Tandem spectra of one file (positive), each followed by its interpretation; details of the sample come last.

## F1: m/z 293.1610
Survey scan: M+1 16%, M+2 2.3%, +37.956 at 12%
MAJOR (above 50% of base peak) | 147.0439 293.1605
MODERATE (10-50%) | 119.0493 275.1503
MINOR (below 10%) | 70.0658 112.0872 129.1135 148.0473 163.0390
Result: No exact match. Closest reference: Coumaroyl agmatine, NC(N)=NCCCCNC(=O)C=Cc1ccc(O)cc1 ([M+H]+ 277.1659), shifted by +15.9949 (+O). Ion C14H21N4O3+, neutral C14H20N4O3. The link is tentative. It comes off at 5.1 min. Collision energy 40.
Peak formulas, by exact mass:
  119.0493: C8H7O+
  147.0439: C9H7O2+
  163.0390: C9H7O3+
  293.1605: C14H21N4O3+ precursor

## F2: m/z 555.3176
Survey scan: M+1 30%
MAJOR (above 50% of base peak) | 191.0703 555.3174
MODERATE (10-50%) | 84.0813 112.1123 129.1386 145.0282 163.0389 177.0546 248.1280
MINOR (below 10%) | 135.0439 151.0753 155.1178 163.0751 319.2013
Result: Ion C30H43N4O6+, likely [M+H]+ of C30H42N4O6; structure open. It comes off at 5.0 min. Collision energy 40.
Peak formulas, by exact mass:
  84.0813: C5H10N+
  112.1123: C7H14N+
  129.1386: C7H17N2+
  135.0439: C8H7O2+
  145.0282: C9H5O2+
  151.0753: C9H11O2+
  155.1178: C8H15N2O+
  163.0389: C9H7O3+
  163.0751: C10H11O2+
  177.0546: C10H9O3+
  191.0703: C11H11O3+
  248.1280: C14H18NO3+
  319.2013: C18H27N2O3+
  555.3174: C30H43N4O6+ precursor

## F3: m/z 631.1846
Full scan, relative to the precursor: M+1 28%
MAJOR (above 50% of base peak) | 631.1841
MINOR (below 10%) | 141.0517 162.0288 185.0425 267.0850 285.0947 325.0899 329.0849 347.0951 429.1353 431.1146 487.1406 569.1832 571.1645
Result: Ion C25H36NaO17+, likely [M+Na]+ of C25H36O17; structure open. It comes off at 5.0 min. Collision energy 40.
Peak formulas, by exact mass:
  141.0517: C5H10NaO3+
  162.0288: C7H7NaO3+•
  185.0425: C6H10NaO5+
  267.0850: C11H16NaO6+
  285.0947: C11H18NaO7+
  325.0899: C13H18NaO8+
  329.0849: C12H18NaO9+
  347.0951: C12H20NaO10+
  569.1832: C24H34NaO14+ (loss of CH2O3)
  571.1645: C23H32NaO15+ (loss of C2H4O2)
  631.1841: C25H36NaO17+ precursor

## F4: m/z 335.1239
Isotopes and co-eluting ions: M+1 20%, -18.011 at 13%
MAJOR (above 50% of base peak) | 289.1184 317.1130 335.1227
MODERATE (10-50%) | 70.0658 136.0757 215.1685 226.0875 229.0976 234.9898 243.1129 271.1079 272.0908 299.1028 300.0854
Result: Ion formula probably C16H19N2O6+. It comes off at 5.1 min. Collision energy 40.
Peak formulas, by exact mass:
  70.0658: C4H8N+
  136.0757: C8H10NO+
  226.0875: C14H12NO2+
  229.0976: C13H13N2O2+
  243.1129: C14H15N2O2+ (loss of C2H4O4)
  271.1079: C15H15N2O3+ (loss of CH2O2 + H2O)
  289.1184: C15H17N2O4+ (loss of CH2O2)
  299.1028: C16H15N2O4+ (loss of 2 H2O)
  317.1130: C16H17N2O5+ (loss of H2O)
  335.1227: C16H19N2O6+ precursor

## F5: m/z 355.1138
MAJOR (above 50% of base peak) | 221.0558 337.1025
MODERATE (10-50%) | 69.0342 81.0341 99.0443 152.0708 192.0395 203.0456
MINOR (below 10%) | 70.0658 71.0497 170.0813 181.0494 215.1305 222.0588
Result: Ion C15H19N2O8+, likely [M+H]+ of C15H18N2O8; structure open. It comes off at 5.1 min. Collision energy 40.
Peak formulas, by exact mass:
  69.0342: C4H5O+
  70.0658: C4H8N+
  71.0497: C4H7O+
  81.0341: C5H5O+
  99.0443: C5H7O2+
  152.0708: C8H10NO2+
  170.0813: C8H12NO3+
  181.0494: C9H9O4+
  203.0456: C10H7N2O3+
  221.0558: C10H9N2O4+
  337.1025: C15H17N2O7+ (loss of H2O)

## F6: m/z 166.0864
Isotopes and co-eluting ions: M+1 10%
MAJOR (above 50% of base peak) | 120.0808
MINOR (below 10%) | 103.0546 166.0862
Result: The ion is C9H12NO2+. Likely class: Carboxylic acids and derivatives. May be an in-source fragment. It comes off at 5.1 min. Collision energy 40.
Peak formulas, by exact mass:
  103.0546: C8H7+ (loss of CH5NO2)
  120.0808: C8H10N+ (loss of CH2O2)
  166.0862: C9H12NO2+ precursor

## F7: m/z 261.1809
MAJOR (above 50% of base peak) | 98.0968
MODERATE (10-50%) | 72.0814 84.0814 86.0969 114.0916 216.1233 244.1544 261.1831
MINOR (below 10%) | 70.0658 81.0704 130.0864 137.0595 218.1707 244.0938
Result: The ion is C12H25N2O4+. It comes off at 5.0 min. Collision energy 40.
Peak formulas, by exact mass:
  70.0658: C4H8N+
  72.0814: C4H10N+
  81.0704: C6H9+
  84.0814: C5H10N+
  86.0969: C5H12N+
  98.0968: C6H12N+
  114.0916: C6H12NO+
  130.0864: C6H12NO2+
  137.0595: C8H9O2+
  216.1233: C10H18NO4+ (loss of C2H7N)
  244.1544: C12H22NO4+ (loss of NH3)
  261.1831: C12H25N2O4+ precursor

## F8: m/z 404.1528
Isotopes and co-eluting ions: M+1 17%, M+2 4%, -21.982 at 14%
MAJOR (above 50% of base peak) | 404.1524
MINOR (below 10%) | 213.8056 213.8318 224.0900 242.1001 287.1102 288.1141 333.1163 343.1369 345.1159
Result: Ion C15H27NNaO10+, likely [M+Na]+ of C15H27NO10; structure open. It comes off at 5.1 min. Collision energy 40.
Peak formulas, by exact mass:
  224.0900: C9H15NNaO4+
  242.1001: C9H17NNaO5+
  287.1102: C11H20NaO7+
  333.1163: C12H22NaO9+ (loss of C3H5NO)
  343.1369: C14H24NaO8+ (loss of CH3NO2)
  345.1159: C13H22NaO9+ (loss of C2H5NO)
  404.1524: C15H27NNaO10+ precursor
Candidates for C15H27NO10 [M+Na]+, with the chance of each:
  CC(C)(COC1OC(CO)C(O)C(O)C1O)C(O)C(=O)NCCC(=O)O (18%)
  something else (82%)

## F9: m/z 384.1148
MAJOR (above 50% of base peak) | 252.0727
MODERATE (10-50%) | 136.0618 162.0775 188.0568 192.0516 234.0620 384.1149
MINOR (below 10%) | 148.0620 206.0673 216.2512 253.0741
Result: [M+H]+ of S-N6-succinyladenosine (C14H17N5O8); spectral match. O=C(O)CC(Nc1ncnc2c1ncn2C1OC(CO)C(O)C1O)C(=O)O. Compound class: Nucleosides, nucleotides, and analogues > Purine nucleosides. It comes off at 5.0 min. Collision energy 40.
Peak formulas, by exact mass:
  148.0620: C6H6N5+
  252.0727: C9H10N5O4+ (piece *n1cnc2c(NC(CC(=O)O)C(=O)O)ncnc21)
  384.1149: C14H18N5O8+ precursor

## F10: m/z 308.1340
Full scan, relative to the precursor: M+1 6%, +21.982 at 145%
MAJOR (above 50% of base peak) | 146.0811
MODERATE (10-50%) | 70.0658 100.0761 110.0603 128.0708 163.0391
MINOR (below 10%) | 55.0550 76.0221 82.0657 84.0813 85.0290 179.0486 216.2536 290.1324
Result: Ion C12H22NO8+, likely [M+H]+ of C12H21NO8; structure open. It comes off at 5.0 min. Collision energy 40.
Peak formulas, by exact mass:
  55.0550: C4H7+
  70.0658: C4H8N+
  82.0657: C5H8N+
  84.0813: C5H10N+
  85.0290: C4H5O2+
  100.0761: C5H10NO+
  110.0603: C6H8NO+
  128.0708: C6H10NO2+
  146.0811: C6H12NO3+
  163.0391: C9H7O3+

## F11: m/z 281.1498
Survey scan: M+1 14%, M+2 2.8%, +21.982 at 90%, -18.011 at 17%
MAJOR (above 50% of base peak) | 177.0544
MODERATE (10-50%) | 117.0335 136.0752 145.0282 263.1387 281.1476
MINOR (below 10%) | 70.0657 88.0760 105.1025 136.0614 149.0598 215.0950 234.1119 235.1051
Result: The ion is C14H21N2O4+. Likely class: Cinnamic acids and derivatives. It comes off at 5.1 min. Collision energy 40.
Peak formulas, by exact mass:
  70.0657: C4H8N+
  88.0760: C4H10NO+
  105.1025: C4H13N2O+
  117.0335: C8H5O+
  136.0614: C4H10NO4+
  136.0752: C8H10NO+
  145.0282: C9H5O2+
  149.0598: C9H9O2+
  177.0544: C10H9O3+
  263.1387: C14H19N2O3+ (loss of H2O)
  281.1476: C14H21N2O4+ precursor

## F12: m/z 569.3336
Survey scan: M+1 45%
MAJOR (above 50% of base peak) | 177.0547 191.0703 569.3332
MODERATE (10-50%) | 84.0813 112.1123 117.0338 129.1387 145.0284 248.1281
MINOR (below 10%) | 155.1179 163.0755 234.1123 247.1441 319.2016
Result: Ion C31H45N4O6+, likely [M+H]+ of C31H44N4O6; structure open. Likely class: Cinnamic acids and derivatives. It comes off at 5.1 min. Collision energy 40.
Peak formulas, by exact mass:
  84.0813: C5H10N+
  112.1123: C7H14N+
  117.0338: C8H5O+
  129.1387: C7H17N2+
  145.0284: C9H5O2+
  155.1179: C8H15N2O+
  163.0755: C10H11O2+
  177.0547: C10H9O3+
  191.0703: C11H11O3+
  234.1123: C13H16NO3+
  247.1441: C14H19N2O2+
  248.1281: C14H18NO3+
  319.2016: C18H27N2O3+
  569.3332: C31H45N4O6+ precursor
Candidates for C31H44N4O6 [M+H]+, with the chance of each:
  COc1cc(C=CC(=O)N(CCCN)CCCCNCCCNC(=O)C=Cc2ccc(OC)c(OC)c2)ccc1O (in silico) (6%)
  COc1cc(C=CC(=O)N(CCCN)CCCCN(CCCN)C(=O)C=Cc2ccc(OC)c(OC)c2)ccc1O (in silico) (5%)
  something else (89%)

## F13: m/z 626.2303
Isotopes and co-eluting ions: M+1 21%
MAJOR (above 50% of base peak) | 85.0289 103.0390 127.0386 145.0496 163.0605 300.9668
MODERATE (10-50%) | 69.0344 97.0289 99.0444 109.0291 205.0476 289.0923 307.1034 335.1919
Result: Ion C25H40NO17+, likely [M+NH4]+ of C25H36O17; structure open. Likely class: Saccharolipids. It comes off at 5.1 min. Collision energy 40.
Peak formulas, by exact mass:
  69.0344: C4H5O+
  85.0289: C4H5O2+
  97.0289: C5H5O2+
  99.0444: C5H7O2+
  103.0390: C4H7O3+
  109.0291: C6H5O2+
  127.0386: C6H7O3+
  145.0496: C6H9O4+
  163.0605: C6H11O5+
  289.0923: C12H17O8+
  300.9668: C6H5O14+
  307.1034: C12H19O9+

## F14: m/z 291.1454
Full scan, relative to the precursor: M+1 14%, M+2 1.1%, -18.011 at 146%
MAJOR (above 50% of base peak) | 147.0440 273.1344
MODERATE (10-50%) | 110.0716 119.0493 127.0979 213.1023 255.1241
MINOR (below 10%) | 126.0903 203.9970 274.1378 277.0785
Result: Ion formula probably C14H19N4O3+. It comes off at 5.1 min. Collision energy 40.
Peak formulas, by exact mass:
  110.0716: C5H8N3+
  119.0493: C8H7O+
  127.0979: C5H11N4+
  147.0440: C9H7O2+
  213.1023: C13H13N2O+ (loss of CH6N2O2)
  255.1241: C14H15N4O+ (loss of 2 H2O)
  273.1344: C14H17N4O2+ (loss of H2O)

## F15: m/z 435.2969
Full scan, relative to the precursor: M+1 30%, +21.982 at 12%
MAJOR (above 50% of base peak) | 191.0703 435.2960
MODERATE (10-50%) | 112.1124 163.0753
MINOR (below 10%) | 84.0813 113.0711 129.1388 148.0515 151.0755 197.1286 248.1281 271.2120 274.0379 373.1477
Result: C23H39N4O4+ fits the precursor and fragments; [M+H]+ of C23H38N4O4. Structure not assigned. It comes off at 5.0 min. Collision energy 40.
Peak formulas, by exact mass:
  84.0813: C5H10N+
  112.1124: C7H14N+
  113.0711: C5H9N2O+
  129.1388: C7H17N2+
  148.0515: C7H6N3O+
  151.0755: C9H11O2+
  163.0753: C10H11O2+
  191.0703: C11H11O3+
  197.1286: C10H17N2O2+
  248.1281: C14H18NO3+
  435.2960: C23H39N4O4+ precursor

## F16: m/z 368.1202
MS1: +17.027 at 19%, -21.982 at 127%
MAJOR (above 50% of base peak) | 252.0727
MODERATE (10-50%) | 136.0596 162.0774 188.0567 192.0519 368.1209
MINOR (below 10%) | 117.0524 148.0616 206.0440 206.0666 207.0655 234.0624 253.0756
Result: Ion C14H18N5O7+, likely [M+H]+ of C14H17N5O7; structure open. Likely class: Purine nucleosides. It comes off at 5.1 min. Collision energy 40.
Peak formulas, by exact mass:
  188.0567: C8H6N5O+
  192.0519: C7H6N5O2+
  206.0666: C7H12NO6+
  207.0655: C11H11O4+
  252.0727: C9H10N5O4+
  368.1209: C14H18N5O7+ precursor
Candidates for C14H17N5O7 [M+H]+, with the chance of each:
  O=C(O)CC(Nc1ncnc2c1ncn2C1CC(O)C(CO)O1)C(=O)O (in silico) (21%)
  something else (79%)

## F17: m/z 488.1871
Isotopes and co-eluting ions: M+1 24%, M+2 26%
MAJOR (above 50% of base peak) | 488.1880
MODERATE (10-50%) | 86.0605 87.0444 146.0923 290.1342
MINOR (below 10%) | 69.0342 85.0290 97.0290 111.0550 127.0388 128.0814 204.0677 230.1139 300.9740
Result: Ion C20H30N3O11+, likely [M+H]+ of C20H29N3O11; structure open. It comes off at 5.0 min. Collision energy 40.
Peak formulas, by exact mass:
  69.0342: C4H5O+
  85.0290: C4H5O2+
  86.0605: C4H8NO+
  87.0444: C4H7O2+
  97.0290: C5H5O2+
  111.0550: C5H7N2O+
  127.0388: C6H7O3+
  128.0814: C5H10N3O+
  146.0923: C5H12N3O2+
  230.1139: C9H16N3O4+
  290.1342: C11H20N3O6+
  488.1880: C20H30N3O11+ precursor
Candidates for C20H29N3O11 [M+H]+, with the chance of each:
  COc1cc(C(=O)O)cc(OC)c1OC1OC(COC(=O)CCCN=C(N)N)C(O)C(O)C1O (in silico) (21%)
  something else (79%)

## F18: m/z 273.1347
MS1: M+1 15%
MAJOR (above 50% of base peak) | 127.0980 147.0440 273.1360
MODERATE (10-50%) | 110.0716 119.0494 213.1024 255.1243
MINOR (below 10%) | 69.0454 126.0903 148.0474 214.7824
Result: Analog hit: Coumaroyl agmatine | NC(N)=NCCCCNC(=O)C=Cc1ccc(O)cc1 | [M+H]+ | delta -4.0313 | -H4. Likely C14H16N4O2, observed as [M+H]+. The scaffold is a hypothesis. Co-elutes with F14, which gives this ion as a fragment: possibly formed in the source. It comes off at 5.1 min. Collision energy 40.
Peak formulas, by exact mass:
  110.0716: C5H8N3+
  119.0494: C8H7O+
  127.0980: C5H11N4+
  147.0440: C9H7O2+
  213.1024: C13H13N2O+ (loss of CH4N2O)
  273.1360: C14H17N4O2+ precursor

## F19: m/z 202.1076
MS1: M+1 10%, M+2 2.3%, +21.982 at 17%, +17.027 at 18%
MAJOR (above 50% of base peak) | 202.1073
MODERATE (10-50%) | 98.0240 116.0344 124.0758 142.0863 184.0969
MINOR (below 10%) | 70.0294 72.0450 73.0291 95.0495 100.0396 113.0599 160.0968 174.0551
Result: The ion is C9H16NO4+. Likely class: Organooxygen compounds. It comes off at 5.0 min. Collision energy 40.
Peak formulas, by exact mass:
  70.0294: C3H4NO+
  72.0450: C3H6NO+
  73.0291: C3H5O2+
  95.0495: C6H7O+
  98.0240: C4H4NO2+
  100.0396: C4H6NO2+
  113.0599: C6H9O2+ (loss of C3H7NO2)
  116.0344: C4H6NO3+ (loss of C5H10O)
  124.0758: C7H10NO+ (loss of C2H6O3)
  142.0863: C7H12NO2+ (loss of C2H4O2)
  160.0968: C7H14NO3+ (loss of C2H2O)
  184.0969: C9H14NO3+ (loss of H2O)
  202.1073: C9H16NO4+ precursor

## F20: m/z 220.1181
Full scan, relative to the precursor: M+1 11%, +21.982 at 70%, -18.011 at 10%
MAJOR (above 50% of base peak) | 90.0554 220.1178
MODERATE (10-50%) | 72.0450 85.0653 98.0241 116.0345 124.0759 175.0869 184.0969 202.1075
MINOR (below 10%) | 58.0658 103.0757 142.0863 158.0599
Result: C9H17NO5, seen as [M+H]+. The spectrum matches pantothenic acid, CC(C)(CO)C(O)C(=O)NCCC(=O)O (MSI level 2). (Organooxygen compounds). It comes off at 5.0 min. Collision energy 40.
Peak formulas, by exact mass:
  72.0450: C3H6NO+
  85.0653: C5H9O+
  90.0554: C3H8NO2+
  98.0241: C4H4NO2+
  103.0757: C5H11O2+ (piece *C(O)C(C)(C)CO)
  116.0345: C4H6NO3+ (piece *C(=O)NCCC(=O)O)
  124.0759: C7H10NO+ (loss of C2H8O4)
  142.0863: C7H12NO2+ (loss of C2H6O3)
  184.0969: C9H14NO3+ (loss of 2 H2O)
  202.1075: C9H16NO4+ (loss of H2O)
  220.1178: C9H18NO5+ precursor

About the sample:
Organism or sample type: Triticum aestivum
Mass spectrometer: Thermo Q Exactive HF-X Orbitrap
This injection: material: grain; extract: 80% methanol; strain: Zhoumai 22; method: positive polarity, C18; cultivar: ZM22; sample source: wheat grains
Dataset: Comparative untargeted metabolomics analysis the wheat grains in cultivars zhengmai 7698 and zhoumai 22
